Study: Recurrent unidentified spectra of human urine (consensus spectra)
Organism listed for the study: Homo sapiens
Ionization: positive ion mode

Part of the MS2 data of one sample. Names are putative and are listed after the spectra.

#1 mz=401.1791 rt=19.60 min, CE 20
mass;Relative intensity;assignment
199.0214;0.048;C6H8NaO6+
217.0318;0.113;C6H10NaO7+
225.0891;0.049;
225.1463;1.000;C11H22NaO3+
322.2013;0.062;
401.1791;0.141;C17H30NaO9+ precursor
#2 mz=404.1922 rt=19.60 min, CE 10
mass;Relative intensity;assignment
99.0158;0.031;
131.0859;0.051;C10H11+
133.1012;0.037;
147.1169;0.055;C11H15+
162.1123;0.033;
163.1161;0.047;
175.1121;0.124;C12H15O+
178.2267;0.122;
193.1227;0.616;C12H17O2+
200.1625;0.031;
211.1333;1.000;C12H19O3+
304.3645;0.030;
356.3888;0.031;
363.0595;0.063;
370.2322;0.040;
404.1916;0.333;C18H30NO9+ precursor
#3 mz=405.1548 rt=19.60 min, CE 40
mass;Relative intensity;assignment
81.0701;0.039;
175.0755;0.095;C11H11O2+
201.0913;0.049;C13H13O2+
215.0705;0.101;C13H11O3+
216.0783;0.520;C13H12O3+•
217.0861;1.000;C13H13O3+
229.0861;0.041;C14H13O3+
245.0811;0.055;C14H13O4+
247.0967;0.769;C14H15O4+
273.0759;0.118;C15H13O5+
291.0867;0.047;C15H15O6+
330.1465;0.143;C19H22O5+•
#4 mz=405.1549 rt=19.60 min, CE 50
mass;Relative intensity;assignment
81.0701;0.061;C6H9+
85.0649;0.033;
145.1012;0.030;
173.0962;0.031;
175.0753;0.134;C11H11O2+
188.0833;0.052;
189.0910;0.032;
201.0910;0.050;C13H13O2+
215.0704;0.113;C13H11O3+
216.0781;0.466;C13H12O3+•
217.0860;1.000;C13H13O3+
229.0859;0.037;
245.0810;0.052;C14H13O4+
247.0965;0.441;C14H15O4+
273.0760;0.052;C15H13O5+
#5 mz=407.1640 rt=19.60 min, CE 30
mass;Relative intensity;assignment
86.0967;0.080;C5H12N+
88.0395;0.075;C3H6NO2+
112.0759;0.091;C6H10NO+
193.0320;0.036;
203.0705;0.036;
205.0321;0.046;C11H9O2S+
233.0270;1.000;C12H9O3S+
235.0426;0.122;C12H11O3S+
259.0426;0.060;C14H11O3S+
276.0693;0.047;C14H14NO3S+
294.0798;0.042;C14H16NO4S+
318.1162;0.091;C17H20NO3S+ (C3H7NO2 lost)
322.0747;0.065;C15H16NO5S+ (C5H11N lost)
407.1648;0.040;C20H27N2O5S+ precursor
#6 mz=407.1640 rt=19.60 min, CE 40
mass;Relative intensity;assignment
69.0701;0.051;C5H9+
86.0967;0.098;C5H12N+
88.0396;0.076;C3H6NO2+
112.0759;0.118;C6H10NO+
159.0443;0.032;
167.0164;0.034;
177.0371;0.044;C10H9OS+
187.0393;0.047;
191.0164;0.043;C10H7O2S+
193.0321;0.068;C10H9O2S+
203.0706;0.047;C12H11O3+
205.0321;0.070;C11H9O2S+
233.0270;1.000;C12H9O3S+
235.0427;0.103;C12H11O3S+
259.0426;0.048;C14H11O3S+
#7 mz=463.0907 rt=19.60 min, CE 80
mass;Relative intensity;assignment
91.0545;0.175;C7H7+
93.0575;0.063;
116.0497;0.035;
128.0264;0.171;C6H7ClN+
139.0059;0.048;C6H4ClN2+
153.0216;0.114;C7H6ClN2+
156.0212;1.000;C7H7ClNO+
167.0009;0.077;C7H4ClN2O+
181.0165;0.297;C8H6ClN2O+
195.0918;0.065;C13H11N2+
196.0759;0.033;
207.0681;0.039;
209.0836;0.040;C11H14ClN2+
214.0420;0.102;C13H9ClN+
222.0790;0.046;
223.0868;0.134;C14H11N2O+
224.0946;0.298;C14H12N2O+•
230.0370;0.035;
242.0369;0.056;C14H9ClNO+
257.0479;0.053;C14H10ClN2O+
259.0634;0.045;C14H12ClN2O+
287.0584;0.130;C15H12ClN2O2+
#8 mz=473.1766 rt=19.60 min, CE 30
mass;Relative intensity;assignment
61.0392;0.819;
62.0596;0.042;C2H8NO+
85.0279;0.043;C4H5O2+
141.0178;0.067;C6H5O4+
145.1007;0.044;C11H13+
173.0957;0.069;C12H13O+
191.1063;1.000;C12H15O2+
192.1097;0.086;
219.1012;0.344;C13H15O3+
279.1568;0.031;
297.0500;0.042;
297.1378;0.064;
297.1669;0.204;
315.0514;0.047;
315.1476;0.067;
#9 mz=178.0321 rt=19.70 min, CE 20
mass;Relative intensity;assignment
109.0108;0.026;C6H5S+ (C3H3NO lost)
150.0373;0.302;C8H8NS+ (CO lost)
154.9358;0.014;
154.9903;0.010;
155.0004;0.011;
178.0322;1.000;C9H8NOS+ precursor
#10 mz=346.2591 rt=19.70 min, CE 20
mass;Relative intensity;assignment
60.0809;0.031;C3H10N+
85.0285;0.146;C4H5O2+
149.1323;0.018;C11H17+
151.0752;0.022;C9H11O2+
152.0784;0.023;
167.1430;0.035;C11H19O+
221.1538;0.034;
229.0857;0.023;
231.0323;0.068;
232.0354;0.082;
235.1691;0.016;C15H23O2+
248.1360;0.019;
269.1748;0.167;C15H25O4+ (C3H11NO lost)
282.2061;0.022;C16H28NO3+ (C2H8O2 lost)
286.1154;0.030;
310.2024;0.028;
318.0864;0.029;
323.0797;0.017;
328.0926;0.022;
328.1255;0.025;
328.1567;0.020;
346.2587;1.000;C18H36NO5+ precursor
#11 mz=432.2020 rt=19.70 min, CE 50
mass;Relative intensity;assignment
73.0286;0.043;C3H5O2+
85.0286;0.094;C4H5O2+
86.0966;0.030;
104.1072;0.043;C5H14NO+
107.0494;0.083;C7H7O+
112.0759;0.053;C6H10NO+
113.0235;0.034;
114.0664;0.038;
117.0701;0.043;C9H9+
145.0650;0.074;C10H9O+
152.1072;0.055;C9H14NO+
167.0857;1.000;C13H11+
168.0890;0.822;
169.0924;0.467;
173.0598;0.753;C11H9O2+
258.1490;0.173;C16H20NO2+
310.1311;0.044;
#12 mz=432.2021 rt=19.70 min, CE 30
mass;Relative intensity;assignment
85.0286;0.034;
167.0857;1.000;C13H11+
168.0890;0.867;
169.0924;0.443;
173.0598;0.230;C11H9O2+
258.1490;0.678;C16H20NO2+
#13 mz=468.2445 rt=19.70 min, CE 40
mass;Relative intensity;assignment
93.0700;0.046;C7H9+
119.0856;0.047;C9H11+
123.0806;0.062;C8H11O+
137.0963;0.061;C9H13O+
141.0183;0.038;
175.1483;0.105;C13H19+
185.1327;0.103;C14H17+
203.1431;0.281;C14H19O+
218.0809;0.036;
221.1536;1.000;C14H21O2+
232.0972;0.038;
239.1638;0.065;C14H23O3+
257.1749;0.064;C14H25O4+
285.1602;0.094;
292.0944;0.062;
292.1182;0.176;
292.1577;0.038;
309.1009;0.087;
310.1047;0.147;
343.1654;0.090;
344.1731;0.553;
#14 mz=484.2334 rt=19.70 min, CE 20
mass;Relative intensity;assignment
141.0701;0.108;C11H9+
308.2012;1.000;C21H26NO+
484.2334;0.144;C27H34NO7+ precursor
#15 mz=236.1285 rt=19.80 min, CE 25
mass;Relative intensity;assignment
55.0545;0.034;C4H7+
72.0811;1.000;C4H10N+ valine immonium
91.0546;0.457;C7H7+ benzyl/tropylium
118.0867;0.437;C5H12NO2+
137.0602;0.041;
138.0635;0.065;
171.9447;0.033;
190.1232;0.261;C12H16NO+ (CH2O2 lost)
236.1279;0.057;C13H18NO3+ precursor
#16 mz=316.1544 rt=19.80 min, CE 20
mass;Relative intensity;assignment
136.0759;0.016;C8H10NO+
154.0865;0.013;C8H12NO2+
168.1022;0.244;C9H14NO2+
169.1055;0.016;
182.1178;0.008;
186.1127;0.034;C9H16NO3+
293.1075;0.008;
316.1547;1.000;C18H22NO4+ precursor
#17 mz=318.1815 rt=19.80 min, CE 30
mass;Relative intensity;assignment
114.0664;1.000;C4H8N3O+
119.0858;0.663;C9H11+
140.0457;0.038;
#18 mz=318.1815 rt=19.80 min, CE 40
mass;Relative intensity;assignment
59.0493;0.040;C3H7O+
114.0664;0.949;C4H8N3O+
119.0858;1.000;C9H11+
#19 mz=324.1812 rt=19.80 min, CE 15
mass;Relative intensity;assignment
85.0287;0.068;C4H5O2+
162.1510;0.009;
163.0750;0.024;C10H11O2+
173.1540;0.009;C10H21O2+
181.0867;0.057;C10H13O3+
182.1177;0.011;C10H16NO2+
197.1496;0.010;
249.1839;0.017;
260.1339;0.012;
265.1078;0.179;C14H17O5+ (C3H9N lost)
278.0992;0.021;
279.0911;0.037;
280.0934;0.016;
283.0094;0.016;
283.0840;0.012;
297.1000;0.035;
301.0750;0.014;
301.0954;0.036;
301.1318;0.010;
306.1714;0.010;C17H24NO4+ (H2O lost)
306.2065;0.015;
324.1803;1.000;C17H26NO5+ precursor
#20 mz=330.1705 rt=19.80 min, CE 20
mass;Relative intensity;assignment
182.1179;0.323;C10H16NO2+
330.1705;1.000;C19H24NO4+ precursor
#21 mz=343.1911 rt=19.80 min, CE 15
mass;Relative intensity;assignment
57.0699;0.019;C4H9+
81.0702;0.048;C6H9+
85.0647;0.019;C5H9O+
109.0651;0.177;C7H9O+
178.2254;0.028;
195.0648;0.019;C10H11O4+
217.1220;0.026;C14H17O2+
235.1334;0.069;C14H19O3+
241.1220;0.021;C16H17O2+
259.1334;0.066;C16H19O3+ (C5H8O lost)
265.1587;0.019;C19H21O+ (C2H6O3 lost)
283.1689;0.029;C19H23O2+ (C2H4O2 lost)
297.0775;0.022;
297.1852;0.025;C20H25O2+ (CH2O2 lost)
299.0595;0.019;
302.0557;0.020;
307.1710;0.036;
315.0892;0.056;
321.0658;0.038;
321.1012;0.046;
325.1805;0.107;C21H25O3+ (H2O lost)
343.1902;1.000;C21H27O4+ precursor
#22 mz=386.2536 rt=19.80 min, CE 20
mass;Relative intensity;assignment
60.0804;0.041;C3H10N+
81.0693;0.009;C6H9+
85.0281;0.057;C4H5O2+
95.0851;0.012;C7H11+
97.0645;0.023;C6H9O+
109.0645;0.023;C7H9O+
123.1163;0.010;C9H15+
144.1015;0.009;C7H14NO2+
147.1164;0.008;C11H15+
161.1322;0.030;C12H17+
165.1269;0.009;C11H17O+
179.1429;0.038;C12H19O+
193.1217;0.009;C12H17O2+
207.1378;0.028;C13H19O2+
225.1483;0.010;C13H21O3+
281.1746;0.095;C16H25O4+
282.1780;0.012;
304.1252;0.015;
327.1802;0.012;C17H27O6+ (C3H9N lost)
346.1468;0.010;
367.3354;0.010;
386.2537;1.000;C20H36NO6+ precursor
#23 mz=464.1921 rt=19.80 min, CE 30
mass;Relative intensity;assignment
203.0707;0.521;C12H11O3+
288.1600;1.000;C17H22NO3+
#24 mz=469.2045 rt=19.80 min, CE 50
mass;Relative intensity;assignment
293.1721;1.000;C15H26NaO4+
#25 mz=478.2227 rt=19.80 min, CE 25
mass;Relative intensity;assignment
131.0492;0.103;C9H7O+
182.1175;1.000;C10H16NO2+
200.1281;0.167;C10H18NO3+
302.1391;0.040;
302.1752;0.076;C18H24NO3+
478.2224;0.657;C28H32NO6+ precursor

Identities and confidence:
1 (401.1791): Ion C17H30NaO9+, likely [M+Na]+ of C17H30O9; structure open.
2 (404.1922): Ion C18H30NO9+, likely [M+NH4]+ of C18H26O9; structure open. (p = 0.91)
3 (405.1548): Ion C21H25O8+, likely [M+H]+ of C21H24O8; structure open. (p = 0.84)
4 (405.1549): Ion C21H25O8+, likely [M+H]+ of C21H24O8; structure open. (p = 0.84)
5 (407.1640): Ion C20H27N2O5S+, likely [M+H]+ of C20H26N2O5S; structure open. Likely class: Carboxylic acids and derivatives. (p = 0.97)
6 (407.1640): Ion C20H27N2O5S+, likely [M+H]+ of C20H26N2O5S; structure open. Likely class: Carboxylic acids and derivatives.
7 (463.0907): Ion C21H20ClN2O8+, likely [M+H]+ of C21H19ClN2O8; structure open.
8 (473.1766): Composition C20H29N2O11+; not identified further. Another ion of the same compound would help confirm this. (p = 0.92)
9 (178.0321): Composition C9H8NOS+; not identified further. Likely class: Benzothiazoles.
10 (346.2591): [M+H]+ of CAR 11:0;O, C18H35NO5 (rule-based lipid annotation).
11 (432.2020): Composition C23H30NO7+; not identified further. (p = 0.94)
12 (432.2021): Composition C23H30NO7+; not identified further. (p = 0.94)
13 (468.2445): Ion C20H38NO11+, likely [M+NH4]+ of C20H34O11; structure open. (p = 0.93)
14 (484.2334): Composition C27H34NO7+; not identified further. (p = 0.95)
15 (236.1285): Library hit: O=C(O)C(NC(=O)Cc1ccccc1)C(C)C; C13H17NO3; [M+H]+.
16 (316.1544): Ion C18H22NO4+, likely [M+H]+ of C18H21NO4; structure open. Likely class: Cinnamic acids and derivatives. (p = 0.96).
Candidates for C18H21NO4 [M+H]+, with the chance of each: 0.44 CN1C2CCC1C(C(=O)O)C(OC(=O)C=Cc1ccccc1)C2 | 0.03 COC(=O)C1C2CCC(CC1OC(=O)C=Cc1ccccc1)N2 (in silico) | 0.53 none of these
17 (318.1815): Ion C17H24N3O3+, likely [M+H]+ of C17H23N3O3; structure open. (p = 0.90)
18 (318.1815): Ion C17H24N3O3+, likely [M+H]+ of C17H23N3O3; structure open. (p = 0.90)
19 (324.1812): Composition C17H26NO5+; not identified further.
20 (330.1705): Composition C19H24NO4+; not identified further. (p = 0.95)
21 (343.1911): Composition C21H27O4+; not identified further.
Candidates for C21H28O5 [M+H-H2O]+, with the chance of each: 0.09 Cortisone, CC12CCC(=O)C=C1CCC1C2C(=O)CC2(C)C1CCC2(O)C(=O)CO | 0.04 Aldosterone, CC12CCC(=O)C=C1CCC1C2C(O)CC2(C=O)C(C(=O)CO)CCC12 | 0.87 none of these
22 (386.2536): [M+H]+ of CAR 13:2;O2, C20H35NO6 (rule-based lipid annotation). The places of the oxygens and of any double bond are not determined.
23 (464.1921): Composition C23H30NO9+; not identified further. Likely class: Organooxygen compounds.
24 (469.2045): Composition C21H34NaO10+; not identified further. (p = 0.91)
25 (478.2227): Composition C28H32NO6+; not identified further.
